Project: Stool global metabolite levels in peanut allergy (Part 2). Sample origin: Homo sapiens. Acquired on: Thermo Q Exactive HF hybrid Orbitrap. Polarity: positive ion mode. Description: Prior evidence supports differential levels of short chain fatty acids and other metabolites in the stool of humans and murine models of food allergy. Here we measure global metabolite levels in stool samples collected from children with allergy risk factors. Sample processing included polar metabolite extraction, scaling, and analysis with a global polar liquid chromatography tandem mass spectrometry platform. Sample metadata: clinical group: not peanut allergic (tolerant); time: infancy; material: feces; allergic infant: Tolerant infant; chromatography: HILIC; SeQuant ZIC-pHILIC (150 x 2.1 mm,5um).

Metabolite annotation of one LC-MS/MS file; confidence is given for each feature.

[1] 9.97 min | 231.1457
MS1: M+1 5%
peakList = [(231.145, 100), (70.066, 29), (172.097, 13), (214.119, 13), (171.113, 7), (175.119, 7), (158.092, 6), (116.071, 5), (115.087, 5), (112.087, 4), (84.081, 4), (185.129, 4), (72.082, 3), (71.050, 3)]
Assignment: Ion C9H19N4O3+, likely [M+H]+ of C9H18N4O3; structure open. Class: Carboxylic acids and derivatives. Confidence 0.96.
Peak assignments: 231.145 = C9H19N4O3+ precursor | 214.119 = C9H16N3O3+ (NH3 lost) | 175.119 = C6H15N4O2+ (C3H4O lost) | 172.097 = C8H14NO3+ (CH5N3 lost) | 171.113 = C8H15N2O2+ (CH4N2O lost) | 158.092 = C6H12N3O2+ (C3H7NO lost) | 116.071 = C5H10NO2+ | 115.087 = C5H11N2O+ | 112.087 = C5H10N3+ | 84.081 = C5H10N+ | 72.082 = C4H10N+ | 71.050 = C4H7O+ | 70.066 = C4H8N+

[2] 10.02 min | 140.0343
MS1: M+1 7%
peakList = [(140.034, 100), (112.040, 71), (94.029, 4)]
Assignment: Ion C6H6NO3+, likely [M+H]+ of C6H5NO3; structure open. Confidence 0.95.
Chance of each structure for C6H5NO3 [M+H]+: 6-hydroxynicotinate, O=C(O)c1ccc(=O)[nH]c1 15% | 2-oxo-1H-pyridine-3-carboxylic acid, O=C(O)c1ccc[nH]c1=O 5% | 3-hydroxypicolinic acid, O=C(O)c1ncccc1O 3% | not listed 77%
Peak assignments: 140.034 = C6H6NO3+ precursor | 112.040 = C5H6NO2+ (CO lost) | 94.029 = C5H4NO+ (CH2O2 lost)

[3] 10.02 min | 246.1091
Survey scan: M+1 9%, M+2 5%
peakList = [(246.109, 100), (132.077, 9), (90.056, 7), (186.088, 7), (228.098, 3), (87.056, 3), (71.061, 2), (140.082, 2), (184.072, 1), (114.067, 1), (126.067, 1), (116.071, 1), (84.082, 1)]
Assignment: Tentative composition C9H16N3O5+. Confidence 0.54.
Chance of each structure for C9H15N3O5 [M+H]+: CN(CC(=O)O)C(=N)NCCCC(=O)C(=O)O (in silico) 18% | not listed 82%
Peak assignments: 246.109 = C9H16N3O5+ precursor | 228.098 = C9H14N3O4+ (H2O lost) | 186.088 = C7H12N3O3+ (C2H4O2 lost) | 184.072 = C7H10N3O3+ (C2H6O2 lost) | 140.082 = C6H10N3O+ | 132.077 = C4H10N3O2+ | 126.067 = C5H8N3O+ | 116.071 = C5H10NO2+ | 114.067 = C4H8N3O+ | 90.056 = C3H8NO2+ | 87.056 = C3H7N2O+ | 84.082 = C5H10N+ | 71.061 = C3H7N2+

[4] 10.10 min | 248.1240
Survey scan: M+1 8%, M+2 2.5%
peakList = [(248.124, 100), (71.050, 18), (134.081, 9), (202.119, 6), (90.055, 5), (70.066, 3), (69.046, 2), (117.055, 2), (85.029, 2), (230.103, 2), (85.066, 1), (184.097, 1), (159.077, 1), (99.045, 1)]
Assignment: Level 4: C9H17N3O5 | [M+H]+.
Peak assignments: 248.124 = C9H18N3O5+ precursor | 202.119 = C8H16N3O3+ (CH2O2 lost) | 159.077 = C6H11N2O3+ (C3H7NO2 lost) | 134.081 = C5H12NO3+ | 117.055 = C5H9O3+ | 99.045 = C5H7O2+ | 90.055 = C3H8NO2+ | 85.029 = C4H5O2+ | 71.050 = C4H7O+ | 70.066 = C4H8N+ | 69.046 = C3H5N2+

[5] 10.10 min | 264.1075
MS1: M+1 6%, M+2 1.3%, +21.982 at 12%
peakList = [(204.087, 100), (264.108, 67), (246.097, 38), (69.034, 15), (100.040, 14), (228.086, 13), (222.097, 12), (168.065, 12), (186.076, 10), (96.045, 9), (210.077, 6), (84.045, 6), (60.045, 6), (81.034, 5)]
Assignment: Ion formula C10H18NO7+; adduct and structure open. Confidence 0.98.
Peak assignments: 264.108 = C10H18NO7+ precursor | 246.097 = C10H16NO6+ (H2O lost) | 228.086 = C10H14NO5+ (2 H2O lost) | 222.097 = C8H16NO6+ (C2H2O lost) | 210.077 = C10H12NO4+ (3 H2O lost) | 204.087 = C8H14NO5+ (C2H4O2 lost) | 186.076 = C8H12NO4+ (C2H6O3 lost) | 168.065 = C8H10NO3+ (C2H8O4 lost) | 100.040 = C4H6NO2+ | 96.045 = C5H6NO+ | 84.045 = C4H6NO+ | 81.034 = C5H5O+ | 69.034 = C4H5O+ | 60.045 = C2H6NO+
